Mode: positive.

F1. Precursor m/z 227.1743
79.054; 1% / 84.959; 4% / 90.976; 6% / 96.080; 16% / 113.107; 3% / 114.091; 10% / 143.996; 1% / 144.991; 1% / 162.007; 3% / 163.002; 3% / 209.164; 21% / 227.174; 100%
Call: Fragments: 209.164 C12H21N2O+, 114.091 C6H12NO+, 96.080 C6H10N+. Composition C12H23N2O2+; not identified further. Confidence 1.00. Retention 90 s.

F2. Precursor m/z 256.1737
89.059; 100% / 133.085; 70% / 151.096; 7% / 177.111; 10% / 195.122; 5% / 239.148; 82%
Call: Main product ions: 239.148 C10H23O6+, 89.059 C4H9O2+. [M+NH4]+ of C10H22O6: pentaethylene glycol, OCCOCCOCCOCCOCCO. Confidence 0.91. Retention 93 s.
Ranked candidates for C10H22O6 [M+NH4]+: pentaethylene glycol, OCCOCCOCCOCCOCCO (0.91); something else (0.09)

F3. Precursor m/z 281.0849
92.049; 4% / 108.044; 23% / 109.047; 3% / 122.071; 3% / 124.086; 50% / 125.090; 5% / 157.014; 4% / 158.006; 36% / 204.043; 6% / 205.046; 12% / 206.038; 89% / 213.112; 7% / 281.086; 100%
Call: Not annotated. Retention 146 s.

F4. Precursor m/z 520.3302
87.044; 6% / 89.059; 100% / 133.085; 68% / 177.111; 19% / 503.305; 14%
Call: Peaks explained: 503.305 C22H47O12+, 177.111 C8H17O4+, 133.085 C6H13O3+, 89.059 C4H9O2+, 87.044 C4H7O2+. Level 2: undecaethylene glycol | C22H46O12 | [M+NH4]+ | OCCOCCOCCOCCOCCOCCOCCOCCOCCOCCOCCO A positional isomer or stereoisomer could give the same spectrum. Retention 154 s.

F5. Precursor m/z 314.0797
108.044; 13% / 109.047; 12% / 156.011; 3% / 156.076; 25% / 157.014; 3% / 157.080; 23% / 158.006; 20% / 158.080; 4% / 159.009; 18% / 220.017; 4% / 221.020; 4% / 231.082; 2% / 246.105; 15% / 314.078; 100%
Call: Not annotated. Retention 214 s.

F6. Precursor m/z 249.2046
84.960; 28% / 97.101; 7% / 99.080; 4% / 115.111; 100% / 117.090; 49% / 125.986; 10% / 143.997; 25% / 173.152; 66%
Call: Peaks explained: 173.152 C10H21O2+, 117.090 C6H13O2+, 115.111 C7H15O+. Likely formula C13H28O4 ([M+H]+, ion C13H29O4+). Confidence 0.99. Retention 258 s.
Ranked candidates for C13H28O4 [M+H]+: Tri(propylene glycol) butyl ether, CCCCOCC(C)OCC(C)OCC(C)O (0.30); 2-[2-(2-butoxypropoxy)propoxy]propan-1-ol, CCCCOC(C)COC(C)COC(C)CO (0.08); 1-[1-(2-butoxypropoxy)propan-2-yloxy]propan-2-ol, CCCCOC(C)COCC(C)OCC(C)O (0.04); something else (0.58)

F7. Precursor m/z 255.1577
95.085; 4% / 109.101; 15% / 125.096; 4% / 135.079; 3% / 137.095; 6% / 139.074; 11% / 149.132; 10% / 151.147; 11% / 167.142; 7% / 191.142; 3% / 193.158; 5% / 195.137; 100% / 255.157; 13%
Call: Likely formula C14H22O4 ([M+H]+, ion C14H23O4+). Confidence 0.91. Retention 273 s.

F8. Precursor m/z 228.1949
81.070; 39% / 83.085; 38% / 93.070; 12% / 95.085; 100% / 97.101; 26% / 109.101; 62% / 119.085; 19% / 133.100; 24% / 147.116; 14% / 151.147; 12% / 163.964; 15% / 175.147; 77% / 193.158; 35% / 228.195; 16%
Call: Fragment formulas: 175.147 C13H19+, 109.101 C8H13+, 95.085 C7H11+, 81.070 C6H9+. Composition C13H26NO2+; not identified further. Confidence 1.00. Retention 297 s.

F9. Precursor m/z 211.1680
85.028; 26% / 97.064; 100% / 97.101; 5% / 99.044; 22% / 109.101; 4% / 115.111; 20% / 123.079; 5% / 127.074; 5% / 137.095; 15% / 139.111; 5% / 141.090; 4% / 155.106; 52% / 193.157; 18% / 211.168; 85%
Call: Peaks explained: 193.157 C13H21O+, 155.106 C9H15O2+, 115.111 C7H15O+, 99.044 C5H7O2+, 97.064 C6H9O+, 85.028 C4H5O2+. Composition C13H23O2+; not identified further. Confidence 1.00. Retention 312 s.

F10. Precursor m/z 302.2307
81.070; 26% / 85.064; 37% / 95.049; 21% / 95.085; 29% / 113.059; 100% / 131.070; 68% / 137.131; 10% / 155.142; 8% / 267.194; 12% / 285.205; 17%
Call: Main product ions: 131.070 C6H11O3+, 113.059 C6H9O2+, 95.085 C7H11+, 85.064 C5H9O+. Composition C16H32NO4+; not identified further. Confidence 1.00. Retention 314 s.

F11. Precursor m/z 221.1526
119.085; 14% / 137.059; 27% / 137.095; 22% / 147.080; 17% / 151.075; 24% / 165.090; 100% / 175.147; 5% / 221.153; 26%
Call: Peaks explained: 165.090 C10H13O2+, 151.075 C9H11O2+, 137.095 C9H13O+, 137.059 C8H9O2+. Composition C14H21O2+; not identified further. Confidence 1.00. Retention 318 s.

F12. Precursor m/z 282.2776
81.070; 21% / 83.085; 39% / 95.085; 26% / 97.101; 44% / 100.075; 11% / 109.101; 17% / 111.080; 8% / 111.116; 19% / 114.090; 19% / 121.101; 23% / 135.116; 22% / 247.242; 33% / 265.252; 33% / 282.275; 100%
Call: Peaks explained: 97.101 C7H13+, 83.085 C6H11+. [M+H]+ of C18H35NO. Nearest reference: FA 18:1 amide; the fit is partial. Retention 322 s.

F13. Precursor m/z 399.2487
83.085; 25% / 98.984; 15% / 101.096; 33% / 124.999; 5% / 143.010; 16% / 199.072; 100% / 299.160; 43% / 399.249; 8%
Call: Fragment formulas: 299.160 C12H28O6P+, 199.072 C6H16O5P+, 101.096 C6H13O+. Level 2: Tri(butoxyethyl)phosphate | C18H39O7P | [M+H]+ | CCCCOCCOP(=O)(OCCOCCCC)OCCOCCCC. Retention 323 s.

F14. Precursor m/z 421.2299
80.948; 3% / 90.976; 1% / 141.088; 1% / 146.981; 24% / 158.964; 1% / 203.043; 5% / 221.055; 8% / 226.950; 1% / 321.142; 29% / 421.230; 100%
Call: Main product ions: 321.142 C12H27NaO6P+, 221.055 C6H15NaO5P+, 146.981 C2H5NaO4P+. Likely formula C18H39O7P ([M+Na]+, ion C18H39NaO7P+). Confidence 1.00. Retention 324 s.
Ranked candidates for C18H39O7P [M+Na]+: Tri(butoxyethyl)phosphate, CCCCOCCOP(=O)(OCCOCCCC)OCCOCCCC (0.17); something else (0.83)

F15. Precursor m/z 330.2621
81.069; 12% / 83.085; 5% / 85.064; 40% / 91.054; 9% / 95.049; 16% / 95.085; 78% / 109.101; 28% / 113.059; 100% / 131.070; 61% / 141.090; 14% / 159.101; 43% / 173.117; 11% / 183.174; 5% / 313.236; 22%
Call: Main product ions: 159.101 C8H15O3+, 131.070 C6H11O3+, 113.059 C6H9O2+, 109.101 C8H13+, 95.085 C7H11+, 85.064 C5H9O+. Composition C18H36NO4+; not identified further. Confidence 1.00. Retention 326 s.

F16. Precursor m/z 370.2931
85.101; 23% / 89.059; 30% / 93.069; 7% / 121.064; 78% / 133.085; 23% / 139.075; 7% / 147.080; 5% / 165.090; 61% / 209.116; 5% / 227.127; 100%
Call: Fragments: 227.127 C12H19O4+, 121.064 C8H9O+. Likely formula C21H36O4 ([M+NH4]+, ion C21H40NO4+). Likely class: Phenol ethers. Confidence 0.99. Retention 331 s.
Ranked candidates for C21H36O4 [M+NH4]+: CCCCCCC(C)(C)c1ccc(OCCOCCOCCO)cc1 (0.29); something else (0.71)

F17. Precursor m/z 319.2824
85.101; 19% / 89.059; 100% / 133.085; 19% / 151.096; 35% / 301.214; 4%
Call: Main product ions: 151.096 C6H15O4+, 85.101 C6H13+. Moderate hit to Triethylene Glycol Monododecyl Ether, CCCCCCCCCCCCOCCOCCOCCO; C18H38O4 as [M+H]+. The formula is firmer than the structure. The spectrum does not place double bonds or branches. Retention 337 s.

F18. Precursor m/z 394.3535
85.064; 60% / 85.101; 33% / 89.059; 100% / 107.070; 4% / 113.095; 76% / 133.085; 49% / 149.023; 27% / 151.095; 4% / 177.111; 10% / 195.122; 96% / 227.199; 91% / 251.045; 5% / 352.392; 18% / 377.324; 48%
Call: Peaks explained: 377.324 C21H45O5+, 195.122 C8H19O5+, 151.095 C6H15O4+, 113.095 C7H13O+, 85.101 C6H13+, 85.064 C5H9O+. Likely formula C21H44O5 ([M+NH4]+, ion C21H48NO5+). Confidence 0.93. Retention 337 s.
Ranked candidates for C21H44O5 [M+NH4]+: 2-[2-[2-(2-tridecoxyethoxy)ethoxy]ethoxy]ethanol, CCCCCCCCCCCCCOCCOCCOCCOCCO (0.53); something else (0.47)

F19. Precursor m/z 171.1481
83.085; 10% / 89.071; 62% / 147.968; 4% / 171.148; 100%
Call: Assigned ions: 89.071 C3H9N2O+, 83.085 C6H11+. Likely formula C9H18N2O ([M+H]+, ion C9H19N2O+). Confidence 0.96. Retention 338 s.

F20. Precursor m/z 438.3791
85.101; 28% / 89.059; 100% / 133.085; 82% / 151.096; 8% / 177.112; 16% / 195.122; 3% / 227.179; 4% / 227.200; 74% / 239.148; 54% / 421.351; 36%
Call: Fragment formulas: 239.148 C10H23O6+, 227.200 C14H27O2+. Likely formula C23H48O6 ([M+NH4]+, ion C23H52NO6+). Confidence 0.94. Retention 338 s.
Ranked candidates for C23H48O6 [M+NH4]+: 2-[2-[2-[2-(2-tridecoxyethoxy)ethoxy]ethoxy]ethoxy]ethanol, CCCCCCCCCCCCCOCCOCCOCCOCCOCCO (0.45); something else (0.55)

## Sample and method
Acquired on: Q Exactive
Study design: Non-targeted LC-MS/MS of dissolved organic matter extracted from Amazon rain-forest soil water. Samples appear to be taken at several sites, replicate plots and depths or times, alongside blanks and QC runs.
Run type: pooled QC
Method: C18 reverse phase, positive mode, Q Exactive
Study: Soil DOM
